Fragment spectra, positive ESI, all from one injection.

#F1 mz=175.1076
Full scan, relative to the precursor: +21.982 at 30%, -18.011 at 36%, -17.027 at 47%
**MAIN PEAKS, > 20 %** 44.916,70.065 [C4H8N+],77.973,84.081 [C5H10N+],112.076 [C6H10NO+],144.976
Annotation?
Ion formula C7H15N2O3+; adduct and structure open. (p = 0.99). Retention 2.9 min. Collision energy 50.

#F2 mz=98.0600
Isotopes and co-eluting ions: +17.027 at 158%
**MAIN PEAKS, > 20 %** 70.065 [C4H8N+],98.060 [precursor]
**OTHER PEAKS, ≤ 20 %** 52.051,74.922
Annotation?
Ion formula C5H8NO+; adduct and structure open. (p = 1.00). Retention 2.9 min. Collision energy 50.

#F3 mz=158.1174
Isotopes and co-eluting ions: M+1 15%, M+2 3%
**MAIN PEAKS, > 20 %** 44.049 [C2H6N+],56.050 [C3H6N+],112.112 [C7H14N+],158.118 [precursor]
**OTHER PEAKS, ≤ 20 %** 65.989,69.070 [C5H9+],70.065 [C4H8N+],86.096 [C5H12N+],112.075 [C6H10NO+]
Which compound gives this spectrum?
C8H16NO2+; most likely C8H15NO2 as [M+H]+. No structure assigned. (p = 0.85). Retention 2.9 min. Collision energy 50.
Ranked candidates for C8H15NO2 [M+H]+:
- 2-(ethenylamino)-4-methylpentanoic acid, C=CNC(CC(C)C)C(=O)O, p=0.15
- 2-methyl-4-(2-methylpropyl)-1,3-oxazolidin-5-one, CC(C)CC1NC(C)OC1=O, p=0.09
- 2-(pentylideneamino)propanoic acid, CCCCC=NC(C)C(=O)O, p=0.06
- C=CNC(C(=O)O)C(C)CC (in silico), p=0.05
- something else, p=0.65

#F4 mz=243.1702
**MAIN PEAKS, > 20 %** 70.065 [C4H8N+],84.044 [C4H6NO+],84.081 [C5H10N+],86.096 [C5H12N+],98.060 [C5H8NO+],98.096 [C6H12N+]
**OTHER PEAKS, ≤ 20 %** 161.065
Identity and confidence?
Ion formula C12H23N2O3+; adduct and structure open. (p = 0.96). Retention 3.0 min. Collision energy 50.

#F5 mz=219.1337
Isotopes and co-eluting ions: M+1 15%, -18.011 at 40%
**MAIN PEAKS, > 20 %** 55.965,60.044 [C2H6NO+],72.081 [C4H10N+],74.060 [C3H8NO+],86.096 [C5H12N+],120.081 [C8H10N+],148.147,196.177,215.886
Best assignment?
Ion formula C9H19N2O4+; adduct and structure open. (p = 0.98). Retention 2.9 min. Collision energy 50.
Ranked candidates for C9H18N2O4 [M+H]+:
- valylthreonine, CC(C)C(N)C(=O)NC(C(=O)O)C(C)O, p=0.07
- Serylleucine, CC(C)CC(NC(=O)C(N)CO)C(=O)O, p=0.06
- Leu-Ser, CC(C)CC(N)C(=O)NC(CO)C(=O)O, p=0.03
- 2-[[(2S,3R)-2-amino-3-hydroxybutanoyl]amino]pentanoic acid, CCCC(NC(=O)C(N)C(C)O)C(=O)O (in silico), p=0.03
- something else, p=0.81

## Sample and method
Source: Escherichia coli
MS platform: Thermo Orbitrap Exploris 240
This injection: time: 4 h; material: culture supernatant; dose: 4x MIC; strain: clinical isolate
Project: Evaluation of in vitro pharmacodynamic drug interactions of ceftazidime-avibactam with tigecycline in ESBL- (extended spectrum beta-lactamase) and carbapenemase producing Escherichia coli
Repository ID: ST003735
